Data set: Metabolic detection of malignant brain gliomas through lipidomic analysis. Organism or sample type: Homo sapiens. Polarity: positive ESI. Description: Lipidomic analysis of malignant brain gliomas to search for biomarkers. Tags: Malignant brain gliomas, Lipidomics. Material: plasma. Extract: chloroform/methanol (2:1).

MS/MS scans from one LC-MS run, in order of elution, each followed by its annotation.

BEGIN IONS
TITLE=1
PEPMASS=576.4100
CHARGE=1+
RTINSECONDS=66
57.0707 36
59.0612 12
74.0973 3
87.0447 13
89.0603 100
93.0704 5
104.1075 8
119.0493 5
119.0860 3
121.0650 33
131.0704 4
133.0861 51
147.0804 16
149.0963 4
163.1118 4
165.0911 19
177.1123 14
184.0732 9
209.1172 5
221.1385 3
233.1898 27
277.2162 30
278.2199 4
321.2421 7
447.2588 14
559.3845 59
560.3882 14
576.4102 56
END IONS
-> Ion formula C30H58NO9+; adduct and structure open. Estimated probability 1.00.
Fragment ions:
576.4102: C30H58NO9+ (precursor)
559.3845: C30H55O9+
447.2588: C22H39O9+
277.2162: C18H29O2+
233.1898: C16H25O+
209.1172: C12H17O3+
177.1123: C8H17O4+
165.0911: C10H13O2+
149.0963: C10H13O+
147.0804: C10H11O+
133.0861: C6H13O3+
121.0650: C8H9O+
119.0493: C8H7O+
93.0704: C7H9+
89.0603: C4H9O2+
87.0447: C4H7O2+
57.0707: C4H9+

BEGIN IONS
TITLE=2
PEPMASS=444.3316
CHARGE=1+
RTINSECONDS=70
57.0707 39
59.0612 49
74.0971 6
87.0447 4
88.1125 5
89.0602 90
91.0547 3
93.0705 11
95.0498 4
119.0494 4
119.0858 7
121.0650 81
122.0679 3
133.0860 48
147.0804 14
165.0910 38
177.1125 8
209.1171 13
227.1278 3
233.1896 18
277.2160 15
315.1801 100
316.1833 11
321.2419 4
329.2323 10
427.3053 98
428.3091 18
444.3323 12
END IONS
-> Ion formula C24H46NO6+; adduct and structure open. Likely class: Benzene and substituted derivatives. Estimated probability 1.00.
Fragment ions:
444.3323: C24H46NO6+ (precursor)
427.3053: C24H43O6+
329.2323: C18H33O5+
315.1801: C16H27O6+
233.1896: C16H25O+
209.1171: C12H17O3+
165.0910: C10H13O2+
147.0804: C10H11O+
121.0650: C8H9O+
119.0858: C9H11+
95.0498: C6H7O+
93.0705: C7H9+
57.0707: C4H9+

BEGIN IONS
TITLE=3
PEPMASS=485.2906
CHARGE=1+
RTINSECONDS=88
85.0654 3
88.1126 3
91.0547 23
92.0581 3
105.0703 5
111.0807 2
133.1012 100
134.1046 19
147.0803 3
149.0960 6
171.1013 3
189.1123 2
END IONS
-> Level 3: C29H40O6 | [M+H]+ | CCCc1ccc(C2OC(C(O)CO)C3OC(c4ccc(CCC)cc4)OC(CCC)C3O2)cc1 or isomer.
Fragment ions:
149.0960: C10H13O+
147.0803: C10H11O+
133.1012: C10H13+
111.0807: C7H11O+
105.0703: C8H9+
91.0547: C7H7+

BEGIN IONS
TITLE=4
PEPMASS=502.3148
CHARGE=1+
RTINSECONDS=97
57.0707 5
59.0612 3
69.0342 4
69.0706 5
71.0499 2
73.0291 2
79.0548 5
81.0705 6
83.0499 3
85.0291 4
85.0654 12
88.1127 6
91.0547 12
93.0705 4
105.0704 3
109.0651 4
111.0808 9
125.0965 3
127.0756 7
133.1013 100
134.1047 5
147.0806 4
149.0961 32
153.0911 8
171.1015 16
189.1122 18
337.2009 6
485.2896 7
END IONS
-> Ion formula C29H44NO6+; adduct and structure open. Estimated probability 1.00.
Fragment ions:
485.2896: C29H41O6+
337.2009: C19H29O5+
189.1122: C9H17O4+
171.1015: C9H15O3+
153.0911: C9H13O2+
149.0961: C10H13O+
147.0806: C10H11O+
133.1013: C10H13+
127.0756: C7H11O2+
111.0808: C7H11O+
109.0651: C7H9O+
91.0547: C7H7+
85.0654: C5H9O+
85.0291: C4H5O2+
81.0705: C6H9+
79.0548: C6H7+
69.0706: C5H9+
57.0707: C4H9+

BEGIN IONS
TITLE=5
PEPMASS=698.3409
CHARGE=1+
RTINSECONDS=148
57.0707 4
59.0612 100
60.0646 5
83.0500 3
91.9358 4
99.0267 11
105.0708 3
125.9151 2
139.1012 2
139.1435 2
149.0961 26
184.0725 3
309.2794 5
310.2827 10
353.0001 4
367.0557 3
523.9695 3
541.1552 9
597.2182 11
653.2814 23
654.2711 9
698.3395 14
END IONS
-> Ion C37H45FN9O2S+; neutral C37H44FN9O2S, RDBE 20; structure open.
Fragment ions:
698.3395: C37H45FN9O2S+ (precursor)
653.2814: C35H38FN8O2S+
597.2182: C31H30FN8O2S+
541.1552: C27H22FN8O2S+
99.0267: C5H7S+
59.0612: C2H7N2+

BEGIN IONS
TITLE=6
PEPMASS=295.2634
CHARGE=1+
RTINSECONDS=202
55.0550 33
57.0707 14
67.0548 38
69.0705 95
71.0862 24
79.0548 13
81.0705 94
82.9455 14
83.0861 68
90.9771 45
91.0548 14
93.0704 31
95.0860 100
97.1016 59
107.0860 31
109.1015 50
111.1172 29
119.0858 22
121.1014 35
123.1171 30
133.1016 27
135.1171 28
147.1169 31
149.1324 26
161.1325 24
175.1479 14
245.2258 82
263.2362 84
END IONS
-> Ion formula C19H35O2+; adduct and structure open. Estimated probability 1.00.
Fragment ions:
263.2362: C18H31O+
245.2258: C18H29+
161.1325: C12H17+
149.1324: C11H17+
147.1169: C11H15+
135.1171: C10H15+
133.1016: C10H13+
123.1171: C9H15+
121.1014: C9H13+
119.0858: C9H11+
111.1172: C8H15+
109.1015: C8H13+
107.0860: C8H11+
97.1016: C7H13+
95.0860: C7H11+
93.0704: C7H9+
91.0548: C7H7+
83.0861: C6H11+
81.0705: C6H9+
79.0548: C6H7+
71.0862: C5H11+
69.0705: C5H9+
67.0548: C5H7+
57.0707: C4H9+
55.0550: C4H7+

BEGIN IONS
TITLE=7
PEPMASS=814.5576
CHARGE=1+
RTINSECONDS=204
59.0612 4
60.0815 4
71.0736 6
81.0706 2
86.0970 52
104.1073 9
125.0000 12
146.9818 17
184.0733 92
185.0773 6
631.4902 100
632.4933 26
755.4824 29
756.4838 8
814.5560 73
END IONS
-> Ion formula C42H82NNaO10P+; adduct and structure open. Estimated probability 0.99.
Fragment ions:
814.5560: C42H82NNaO10P+ (precursor)
755.4824: C39H73NaO10P+
146.9818: C2H5NaO4P+
104.1073: C5H14NO+
86.0970: C5H12N+
60.0815: C3H10N+

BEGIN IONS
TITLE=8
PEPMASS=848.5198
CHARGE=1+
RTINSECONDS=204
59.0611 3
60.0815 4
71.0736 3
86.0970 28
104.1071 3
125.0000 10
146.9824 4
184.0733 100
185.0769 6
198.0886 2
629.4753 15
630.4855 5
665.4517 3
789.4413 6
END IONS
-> Ion formula C48H76NNaO8P+; adduct and structure open. Another ion of the same compound would help confirm this. Estimated probability 0.95.
Fragment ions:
146.9824: C2H5NaO4P+
86.0970: C5H12N+

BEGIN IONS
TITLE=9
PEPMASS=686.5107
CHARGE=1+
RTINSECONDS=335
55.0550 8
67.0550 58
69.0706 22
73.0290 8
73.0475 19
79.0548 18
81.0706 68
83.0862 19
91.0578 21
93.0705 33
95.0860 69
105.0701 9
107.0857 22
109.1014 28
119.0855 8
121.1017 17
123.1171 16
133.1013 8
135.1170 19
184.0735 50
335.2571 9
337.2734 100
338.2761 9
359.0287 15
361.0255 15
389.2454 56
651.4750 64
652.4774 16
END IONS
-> ether phosphatidylcholine; PC O-30:3; C38H72NO7P; [M+H]+.
Fragment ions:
651.4750: C38H68O6P+
389.2454: C20H38O5P+
337.2734: C21H37O3+
335.2571: C21H35O3+
135.1170: C10H15+
133.1013: C10H13+
123.1171: C9H15+
121.1017: C9H13+
119.0855: C9H11+
109.1014: C8H13+
107.0857: C8H11+
105.0701: C8H9+
95.0860: C7H11+
93.0705: C7H9+
83.0862: C6H11+
81.0706: C6H9+
79.0548: C6H7+
73.0290: C3H5O2+
69.0706: C5H9+
67.0550: C5H7+
55.0550: C4H7+

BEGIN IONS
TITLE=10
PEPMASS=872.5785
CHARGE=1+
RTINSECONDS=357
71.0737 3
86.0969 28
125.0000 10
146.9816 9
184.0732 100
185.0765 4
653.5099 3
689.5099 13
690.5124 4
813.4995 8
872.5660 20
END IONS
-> Ion formula C48H84NNaO9P+; adduct and structure open. Likely class: Glycerophospholipids. Another ion of the same compound would help confirm this. Estimated probability 0.91.
Fragment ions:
146.9816: C2H5NaO4P+
86.0969: C5H12N+

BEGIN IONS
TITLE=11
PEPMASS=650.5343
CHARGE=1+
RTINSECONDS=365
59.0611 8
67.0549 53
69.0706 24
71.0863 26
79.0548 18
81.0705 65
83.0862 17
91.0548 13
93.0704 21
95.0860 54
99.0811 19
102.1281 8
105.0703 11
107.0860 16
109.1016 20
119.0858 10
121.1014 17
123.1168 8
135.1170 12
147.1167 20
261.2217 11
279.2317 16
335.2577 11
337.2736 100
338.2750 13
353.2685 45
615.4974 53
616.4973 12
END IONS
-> Ion formula C39H72NO6+; adduct and structure open. Estimated probability 1.00.
Fragment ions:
616.4973: C38H66NO5+
615.4974: C39H67O5+
353.2685: C21H37O4+
337.2736: C21H37O3+
335.2577: C21H35O3+
279.2317: C18H31O2+
261.2217: C18H29O+
147.1167: C11H15+
135.1170: C10H15+
123.1168: C9H15+
121.1014: C9H13+
119.0858: C9H11+
109.1016: C8H13+
107.0860: C8H11+
105.0703: C8H9+
99.0811: C6H11O+
95.0860: C7H11+
93.0704: C7H9+
91.0548: C7H7+
83.0862: C6H11+
81.0705: C6H9+
79.0548: C6H7+
71.0863: C5H11+
69.0706: C5H9+
67.0549: C5H7+

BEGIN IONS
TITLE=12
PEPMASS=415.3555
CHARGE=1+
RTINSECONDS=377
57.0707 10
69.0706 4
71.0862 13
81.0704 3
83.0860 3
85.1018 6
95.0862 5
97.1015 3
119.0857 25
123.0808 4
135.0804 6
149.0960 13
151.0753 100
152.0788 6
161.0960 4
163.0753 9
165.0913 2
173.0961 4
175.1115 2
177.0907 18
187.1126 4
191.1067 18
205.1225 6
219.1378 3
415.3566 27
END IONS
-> Ion formula C28H47O2+; adduct and structure open. Estimated probability 0.94.
Possible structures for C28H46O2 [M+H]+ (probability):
0.23 CC(C)=CCCC(C)CCCC(C)CCCC1(C)CCc2cc(O)c(C)c(C)c2O1
0.16 CC(=CCCC1(C)CCc2c(C)c(O)cc(C)c2O1)CCCC(C)CCCC(C)C
0.03 CC(=CCC1=C(C)C(=O)C=C(C)C1=O)CCCC(C)CCCC(C)CCCC(C)C
0.58 not listed
Fragment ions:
415.3566: C28H47O2+ (precursor)
205.1225: C13H17O2+
191.1067: C12H15O2+
177.0907: C11H13O2+
163.0753: C10H11O2+
151.0753: C9H11O2+
149.0960: C10H13O+
135.0804: C9H11O+
123.0808: C8H11O+
119.0857: C9H11+
95.0862: C7H11+
85.1018: C6H13+
71.0862: C5H11+
57.0707: C4H9+

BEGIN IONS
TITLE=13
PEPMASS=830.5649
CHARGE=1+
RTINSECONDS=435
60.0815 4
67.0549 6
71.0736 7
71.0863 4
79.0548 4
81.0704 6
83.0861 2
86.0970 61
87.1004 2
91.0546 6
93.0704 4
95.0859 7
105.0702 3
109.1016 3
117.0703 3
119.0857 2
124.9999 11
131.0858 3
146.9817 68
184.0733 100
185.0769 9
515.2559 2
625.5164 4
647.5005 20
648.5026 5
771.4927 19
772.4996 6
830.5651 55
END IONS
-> Ion formula C46H82NNaO8P+; adduct and structure open. Likely class: Glycerophospholipids. Estimated probability 0.92.
Fragment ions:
830.5651: C46H82NNaO8P+ (precursor)
771.4927: C43H73NaO8P+
146.9817: C2H5NaO4P+
95.0859: C7H11+
91.0546: C7H7+
86.0970: C5H12N+
81.0704: C6H9+
71.0863: C5H11+
67.0549: C5H7+
60.0815: C3H10N+

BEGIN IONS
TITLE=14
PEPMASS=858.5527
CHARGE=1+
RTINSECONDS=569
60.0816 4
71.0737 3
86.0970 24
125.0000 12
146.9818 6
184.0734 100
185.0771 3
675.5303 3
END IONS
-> No annotation.

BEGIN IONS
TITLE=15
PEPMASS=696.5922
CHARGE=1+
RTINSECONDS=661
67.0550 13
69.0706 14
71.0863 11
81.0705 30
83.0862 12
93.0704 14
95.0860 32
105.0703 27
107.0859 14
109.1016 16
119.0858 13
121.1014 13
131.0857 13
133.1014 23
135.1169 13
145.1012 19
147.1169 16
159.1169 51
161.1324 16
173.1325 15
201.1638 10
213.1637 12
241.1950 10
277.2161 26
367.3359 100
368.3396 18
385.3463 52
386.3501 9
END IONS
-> Ion C45H78NO4+, likely [M+NH4]+ of C45H74O4; structure open. Likely class: Steroids and steroid derivatives. Estimated probability 0.94.
Fragment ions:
385.3463: C27H45O+
367.3359: C27H43+
277.2161: C18H29O2+
241.1950: C18H25+
213.1637: C16H21+
201.1638: C15H21+
173.1325: C13H17+
161.1324: C12H17+
159.1169: C12H15+
147.1169: C11H15+
145.1012: C11H13+
135.1169: C10H15+
133.1014: C10H13+
131.0857: C10H11+
121.1014: C9H13+
119.0858: C9H11+
109.1016: C8H13+
107.0859: C8H11+
105.0703: C8H9+
95.0860: C7H11+
93.0704: C7H9+
83.0862: C6H11+
81.0705: C6H9+
71.0863: C5H11+
69.0706: C5H9+
67.0550: C5H7+

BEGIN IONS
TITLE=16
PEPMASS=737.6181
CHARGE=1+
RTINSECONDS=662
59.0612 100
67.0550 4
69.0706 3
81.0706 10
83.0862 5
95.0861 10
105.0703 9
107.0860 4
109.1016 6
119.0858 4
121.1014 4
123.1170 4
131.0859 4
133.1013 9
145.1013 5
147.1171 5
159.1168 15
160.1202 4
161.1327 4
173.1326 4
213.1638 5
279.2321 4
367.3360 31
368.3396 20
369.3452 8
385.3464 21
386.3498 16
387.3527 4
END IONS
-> Ion formula C47H81N2O4+; adduct and structure open. Another ion of the same compound would help confirm this. Estimated probability 0.91.
Fragment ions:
385.3464: C27H45O+
367.3360: C27H43+
279.2321: C18H31O2+
213.1638: C16H21+
173.1326: C13H17+
161.1327: C12H17+
159.1168: C12H15+
147.1171: C11H15+
145.1013: C11H13+
133.1013: C10H13+
109.1016: C8H13+
107.0860: C8H11+
105.0703: C8H9+
95.0861: C7H11+
83.0862: C6H11+
81.0706: C6H9+
67.0550: C5H7+
59.0612: C2H7N2+

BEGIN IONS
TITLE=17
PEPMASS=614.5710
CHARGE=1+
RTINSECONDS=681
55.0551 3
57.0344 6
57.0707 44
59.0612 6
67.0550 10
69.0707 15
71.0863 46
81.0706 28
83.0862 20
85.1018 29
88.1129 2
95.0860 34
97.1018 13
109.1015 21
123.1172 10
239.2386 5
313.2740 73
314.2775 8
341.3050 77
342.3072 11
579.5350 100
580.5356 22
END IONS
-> Ion formula C37H76NO5+; adduct and structure open. Estimated probability 1.00.
Fragment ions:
579.5350: C37H71O4+
341.3050: C21H41O3+
313.2740: C19H37O3+
239.2386: C16H31O+
123.1172: C9H15+
109.1015: C8H13+
97.1018: C7H13+
95.0860: C7H11+
85.1018: C6H13+
83.0862: C6H11+
81.0706: C6H9+
71.0863: C5H11+
69.0707: C5H9+
67.0550: C5H7+
57.0707: C4H9+
57.0344: C3H5O+

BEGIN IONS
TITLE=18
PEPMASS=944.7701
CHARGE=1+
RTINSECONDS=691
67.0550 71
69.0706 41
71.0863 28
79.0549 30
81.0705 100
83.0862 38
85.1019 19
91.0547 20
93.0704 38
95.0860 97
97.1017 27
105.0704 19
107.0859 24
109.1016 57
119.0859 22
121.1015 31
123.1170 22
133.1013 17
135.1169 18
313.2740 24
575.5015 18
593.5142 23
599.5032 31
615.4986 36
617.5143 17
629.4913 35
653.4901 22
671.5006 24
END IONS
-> Ion C61H102NO6+, likely [M+NH4]+ of C61H98O6; structure open. Likely class: Glycerolipids. Estimated probability 0.91.
Fragment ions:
629.4913: C43H65O3+
617.5143: C39H69O5+
615.4986: C39H67O5+
599.5032: C39H67O4+
593.5142: C37H69O5+
575.5015: C37H67O4+
313.2740: C19H37O3+
135.1169: C10H15+
133.1013: C10H13+
123.1170: C9H15+
121.1015: C9H13+
119.0859: C9H11+
109.1016: C8H13+
107.0859: C8H11+
105.0704: C8H9+
97.1017: C7H13+
95.0860: C7H11+
93.0704: C7H9+
91.0547: C7H7+
85.1019: C6H13+
83.0862: C6H11+
81.0705: C6H9+
79.0549: C6H7+
71.0863: C5H11+
69.0706: C5H9+
67.0550: C5H7+

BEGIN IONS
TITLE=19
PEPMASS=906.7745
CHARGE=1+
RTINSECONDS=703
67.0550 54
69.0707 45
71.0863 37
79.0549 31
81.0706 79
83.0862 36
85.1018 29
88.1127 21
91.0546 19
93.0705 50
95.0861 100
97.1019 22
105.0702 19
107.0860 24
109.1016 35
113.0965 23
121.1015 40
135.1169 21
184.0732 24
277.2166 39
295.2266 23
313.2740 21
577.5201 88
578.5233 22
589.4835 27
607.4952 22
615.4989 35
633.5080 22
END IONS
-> Ion formula C55H104NO8+; adduct and structure open. Estimated probability 0.93.
Fragment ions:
633.5080: C39H69O6+
607.4952: C37H67O6+
589.4835: C37H65O5+
577.5201: C37H69O4+
313.2740: C19H37O3+
295.2266: C18H31O3+
277.2166: C18H29O2+
135.1169: C10H15+
121.1015: C9H13+
113.0965: C7H13O+
109.1016: C8H13+
107.0860: C8H11+
105.0702: C8H9+
97.1019: C7H13+
95.0861: C7H11+
93.0705: C7H9+
91.0546: C7H7+
85.1018: C6H13+
83.0862: C6H11+
81.0706: C6H9+
79.0549: C6H7+
71.0863: C5H11+
69.0707: C5H9+
67.0550: C5H7+

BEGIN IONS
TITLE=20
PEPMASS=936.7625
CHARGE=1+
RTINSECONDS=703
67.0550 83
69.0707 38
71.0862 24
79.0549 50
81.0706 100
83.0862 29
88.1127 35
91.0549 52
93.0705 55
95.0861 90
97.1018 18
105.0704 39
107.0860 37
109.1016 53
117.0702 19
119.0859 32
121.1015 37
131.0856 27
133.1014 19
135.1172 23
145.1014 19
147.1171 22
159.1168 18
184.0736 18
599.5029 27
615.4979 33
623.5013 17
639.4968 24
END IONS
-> Ion formula C57H103NNaO7+; adduct and structure open. Another ion of the same compound would help confirm this. Estimated probability 0.93.
Fragment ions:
159.1168: C12H15+
147.1171: C11H15+
145.1014: C11H13+
135.1172: C10H15+
133.1014: C10H13+
131.0856: C10H11+
121.1015: C9H13+
119.0859: C9H11+
117.0702: C9H9+
109.1016: C8H13+
107.0860: C8H11+
105.0704: C8H9+
97.1018: C7H13+
95.0861: C7H11+
93.0705: C7H9+
91.0549: C7H7+
88.1127: C5H14N+
83.0862: C6H11+
81.0706: C6H9+
79.0549: C6H7+
71.0862: C5H11+
69.0707: C5H9+
67.0550: C5H7+

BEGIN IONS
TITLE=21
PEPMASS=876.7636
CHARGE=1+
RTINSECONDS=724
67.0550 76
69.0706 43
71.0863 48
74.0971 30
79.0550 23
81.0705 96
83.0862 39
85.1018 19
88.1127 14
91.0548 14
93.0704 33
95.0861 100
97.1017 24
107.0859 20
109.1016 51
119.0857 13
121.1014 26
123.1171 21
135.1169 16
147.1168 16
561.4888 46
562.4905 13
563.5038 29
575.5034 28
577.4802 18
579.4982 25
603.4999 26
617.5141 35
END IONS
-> Ion formula C54H102NO7+; adduct and structure open. Estimated probability 0.97.
Fragment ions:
617.5141: C39H69O5+
603.4999: C38H67O5+
579.4982: C36H67O5+
575.5034: C37H67O4+
563.5038: C36H67O4+
561.4888: C36H65O4+
147.1168: C11H15+
135.1169: C10H15+
123.1171: C9H15+
121.1014: C9H13+
119.0857: C9H11+
109.1016: C8H13+
107.0859: C8H11+
97.1017: C7H13+
95.0861: C7H11+
93.0704: C7H9+
91.0548: C7H7+
85.1018: C6H13+
83.0862: C6H11+
81.0705: C6H9+
79.0550: C6H7+
71.0863: C5H11+
69.0706: C5H9+
67.0550: C5H7+

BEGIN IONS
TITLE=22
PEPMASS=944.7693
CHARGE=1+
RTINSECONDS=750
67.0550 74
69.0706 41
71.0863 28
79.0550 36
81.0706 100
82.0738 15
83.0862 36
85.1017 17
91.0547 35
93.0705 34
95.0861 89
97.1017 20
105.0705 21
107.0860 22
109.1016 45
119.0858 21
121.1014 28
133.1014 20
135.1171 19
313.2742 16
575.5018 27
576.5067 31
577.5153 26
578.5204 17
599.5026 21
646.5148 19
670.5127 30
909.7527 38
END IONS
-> Ion C61H102NO6+, likely [M+NH4]+ of C61H98O6; structure open. Estimated probability 0.91.
Fragment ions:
646.5148: C40H70O6+•
599.5026: C39H67O4+
575.5018: C37H67O4+
313.2742: C19H37O3+
135.1171: C10H15+
133.1014: C10H13+
121.1014: C9H13+
119.0858: C9H11+
109.1016: C8H13+
107.0860: C8H11+
105.0705: C8H9+
97.1017: C7H13+
95.0861: C7H11+
93.0705: C7H9+
91.0547: C7H7+
85.1017: C6H13+
83.0862: C6H11+
81.0706: C6H9+
79.0550: C6H7+
71.0863: C5H11+
69.0706: C5H9+
67.0550: C5H7+
